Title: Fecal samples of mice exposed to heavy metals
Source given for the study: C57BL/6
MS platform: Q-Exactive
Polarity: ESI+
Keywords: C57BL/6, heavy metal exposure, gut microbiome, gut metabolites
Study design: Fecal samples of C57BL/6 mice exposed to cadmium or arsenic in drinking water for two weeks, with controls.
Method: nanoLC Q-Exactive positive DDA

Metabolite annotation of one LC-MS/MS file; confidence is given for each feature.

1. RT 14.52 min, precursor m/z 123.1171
  Masse 57.0708, Int. 6 [C4H9+ loss of C5H6]
  Masse 67.0552, Int. 35 [C5H7+ loss of C4H8]
  Masse 79.0187, Int. 6
  Masse 79.0550, Int. 81 [C6H7+ loss of C3H8]
  Masse 81.0706, Int. 100 [C6H9+ loss of C3H6]
  Masse 95.0498, Int. 43
  Masse 95.0861, Int. 32 [C7H11+ loss of C2H4]
  Masse 96.0451, Int. 6
  Masse 105.0340, Int. 10
  Masse 105.0452, Int. 5
  Masse 123.1172, Int. 43 [C9H15+ precursor]
Result: Composition C9H15+; not identified further.

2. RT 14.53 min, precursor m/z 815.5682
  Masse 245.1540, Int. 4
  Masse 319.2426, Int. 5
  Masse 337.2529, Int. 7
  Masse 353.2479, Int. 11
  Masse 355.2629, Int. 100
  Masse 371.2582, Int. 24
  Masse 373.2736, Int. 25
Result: No annotation.

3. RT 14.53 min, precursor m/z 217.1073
  Masse 55.0551, Int. 8 [C4H7+]
  Masse 69.0707, Int. 13 [C5H9+]
  Masse 81.0705, Int. 6 [C6H9+]
  Masse 83.0499, Int. 10 [C5H7O+]
  Masse 83.0863, Int. 5 [C6H11+]
  Masse 85.0654, Int. 4 [C5H9O+]
  Masse 89.0604, Int. 17 [C4H9O2+]
  Masse 95.0860, Int. 6 [C7H11+]
  Masse 101.0603, Int. 14 [C5H9O2+]
  Masse 107.0860, Int. 5 [C8H11+]
  Masse 109.1017, Int. 4 [C8H13+]
  Masse 111.0446, Int. 67 [C6H7O2+]
  Masse 111.1174, Int. 11 [C8H15+]
  Masse 129.0550, Int. 11 [C6H9O3+ loss of C4H8O2]
  Masse 155.0706, Int. 93 [C8H11O3+ loss of C2H6O2]
  Masse 173.0813, Int. 100 [C8H13O4+ loss of C2H4O]
  Masse 199.0970, Int. 11 [C10H15O4+ loss of H2O]
  Masse 217.1072, Int. 62 [C10H17O5+ precursor]
Result: Composition C10H17O5+; not identified further.

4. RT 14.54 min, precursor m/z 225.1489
  Masse 69.0708, Int. 36 [C5H9+]
  Masse 81.0706, Int. 72 [C6H9+]
  Masse 83.0862, Int. 37 [C6H11+]
  Masse 95.0862, Int. 100 [C7H11+]
  Masse 97.1018, Int. 36 [C7H13+]
  Masse 107.0862, Int. 37 [C8H11+]
  Masse 109.1017, Int. 75 [C8H13+]
  Masse 119.0862, Int. 35 [C9H11+]
  Masse 121.1017, Int. 31 [C9H13+]
  Masse 123.0810, Int. 30 [C8H11O+]
  Masse 123.1173, Int. 46 [C9H15+]
  Masse 133.1014, Int. 48 [C10H13+ loss of C3H8O3]
  Masse 135.0808, Int. 39 [C9H11O+ loss of C4H10O2]
  Masse 149.1327, Int. 39 [C11H17+ loss of C2H4O3]
  Masse 151.1122, Int. 30 [C10H15O+ loss of C3H6O2]
  Masse 161.1329, Int. 34 [C12H17+ loss of CH2O2 + H2O]
  Masse 189.1283, Int. 42 [C13H17O+ loss of 2 H2O]
  Masse 189.1644, Int. 49
  Masse 197.1907, Int. 64
  Masse 207.0657, Int. 34
  Masse 207.1388, Int. 47 [C13H19O2+ loss of H2O]
  Masse 207.1748, Int. 33
Result: Ion C13H21O3+, likely [M+H]+ of C13H20O3; structure open.

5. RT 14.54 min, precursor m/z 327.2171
  Masse 81.0706, Int. 50 [C6H9+]
  Masse 89.0604, Int. 27
  Masse 93.0705, Int. 46 [C7H9+]
  Masse 95.0861, Int. 44 [C7H11+]
  Masse 97.0653, Int. 41 [C6H9O+]
  Masse 98.9848, Int. 76
  Masse 107.0860, Int. 48 [C8H11+]
  Masse 109.0653, Int. 72 [C7H9O+]
  Masse 109.1017, Int. 43 [C8H13+]
  Masse 111.0447, Int. 29 [C6H7O2+]
  Masse 111.0810, Int. 98 [C7H11O+]
  Masse 112.0842, Int. 39
  Masse 119.0858, Int. 29 [C9H11+]
  Masse 121.1017, Int. 71 [C9H13+]
  Masse 123.0809, Int. 100 [C8H11O+]
  Masse 125.0966, Int. 45 [C8H13O+]
  Masse 137.0964, Int. 35 [C9H13O+]
  Masse 147.1171, Int. 29 [C11H15+]
  Masse 151.0759, Int. 27 [C9H11O2+]
  Masse 263.2009, Int. 29 [C17H27O2+ loss of CH2O2 + H2O]
  Masse 273.1853, Int. 44 [C18H25O2+ loss of 3 H2O]
  Masse 291.1963, Int. 50 [C18H27O3+ loss of 2 H2O]
Result: Ion C18H31O5+, likely [M+H]+ of C18H30O5; structure open.

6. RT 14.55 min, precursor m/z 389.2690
  Masse 81.0706, Int. 15 [C6H9+]
  Masse 95.0861, Int. 20 [C7H11+]
  Masse 105.0704, Int. 11 [C8H9+]
  Masse 107.0860, Int. 14 [C8H11+]
  Masse 109.1017, Int. 11 [C8H13+]
  Masse 121.1016, Int. 14 [C9H13+]
  Masse 133.1016, Int. 12 [C10H13+]
  Masse 135.1172, Int. 16 [C10H15+]
  Masse 145.1015, Int. 18 [C11H13+]
  Masse 147.1171, Int. 21 [C11H15+]
  Masse 157.1015, Int. 20 [C12H13+]
  Masse 159.1171, Int. 26 [C12H15+]
  Masse 161.1328, Int. 12 [C12H17+]
  Masse 173.1329, Int. 11 [C13H17+]
  Masse 175.1122, Int. 16 [C12H15O+]
  Masse 177.1277, Int. 14 [C12H17O+]
  Masse 211.1487, Int. 16 [C16H19+]
  Masse 317.2276, Int. 15 [C24H29+ loss of H8O4]
  Masse 335.2376, Int. 61 [C24H31O+ loss of 3 H2O]
  Masse 353.2481, Int. 100 [C24H33O2+ loss of 2 H2O]
  Masse 371.2586, Int. 47 [C24H35O3+ loss of H2O]
  Masse 389.2694, Int. 85 [C24H37O4+ precursor]
Result: Composition C24H37O4+; not identified further. Class: Steroids and steroid derivatives.

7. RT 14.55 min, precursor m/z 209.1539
  Masse 57.0345, Int. 27 [C3H5O+]
  Masse 69.0708, Int. 18 [C5H9+]
  Masse 81.0707, Int. 27 [C6H9+]
  Masse 93.0706, Int. 35 [C7H9+]
  Masse 95.0862, Int. 43 [C7H11+]
  Masse 107.0861, Int. 38 [C8H11+]
  Masse 109.0654, Int. 64 [C7H9O+]
  Masse 109.1017, Int. 61 [C8H13+]
  Masse 111.0811, Int. 16 [C7H11O+ loss of C6H10O]
  Masse 121.1016, Int. 29 [C9H13+ loss of C4H8O2]
  Masse 131.0859, Int. 21 [C10H11+ loss of C3H10O2]
  Masse 133.1016, Int. 41 [C10H13+ loss of C3H8O2]
  Masse 135.0810, Int. 28 [C9H11O+ loss of C4H10O]
  Masse 135.1171, Int. 46 [C10H15+ loss of C3H6O2]
  Masse 137.0964, Int. 27 [C9H13O+ loss of C4H8O]
  Masse 149.0964, Int. 15 [C10H13O+ loss of C3H8O]
  Masse 149.1328, Int. 23 [C11H17+ loss of C2H4O2]
  Masse 163.0396, Int. 13
  Masse 163.1484, Int. 27 [C12H19+ loss of CH2O2]
  Masse 173.1329, Int. 42 [C13H17+ loss of 2 H2O]
  Masse 191.1436, Int. 100 [C13H19O+ loss of H2O]
  Masse 209.1541, Int. 69 [C13H21O2+ precursor]
Result: Composition C13H21O2+; not identified further.

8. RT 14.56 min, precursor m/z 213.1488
  Masse 57.0709, Int. 37 [C4H9+]
  Masse 67.0550, Int. 23 [C5H7+]
  Masse 69.0708, Int. 60 [C5H9+]
  Masse 81.0707, Int. 77 [C6H9+]
  Masse 83.0863, Int. 62 [C6H11+]
  Masse 85.0655, Int. 24 [C5H9O+]
  Masse 93.0706, Int. 54 [C7H9+]
  Masse 95.0862, Int. 72 [C7H11+]
  Masse 97.0655, Int. 35 [C6H9O+]
  Masse 97.1018, Int. 41 [C7H13+]
  Masse 107.0862, Int. 67 [C8H11+]
  Masse 109.1017, Int. 93 [C8H13+]
  Masse 111.0809, Int. 52 [C7H11O+]
  Masse 121.1016, Int. 66 [C9H13+ loss of C3H8O3]
  Masse 135.1172, Int. 100 [C10H15+ loss of C2H6O3]
  Masse 139.1122, Int. 24 [C9H15O+ loss of C3H6O2]
  Masse 149.1329, Int. 65 [C11H17+ loss of CH2O2 + H2O]
  Masse 167.1434, Int. 46 [C11H19O+ loss of CH2O2]
  Masse 177.1279, Int. 33 [C12H17O+ loss of 2 H2O]
  Masse 177.1641, Int. 53
  Masse 195.1387, Int. 75 [C12H19O2+ loss of H2O]
  Masse 195.1749, Int. 26
Result: Composition C12H21O3+; not identified further.
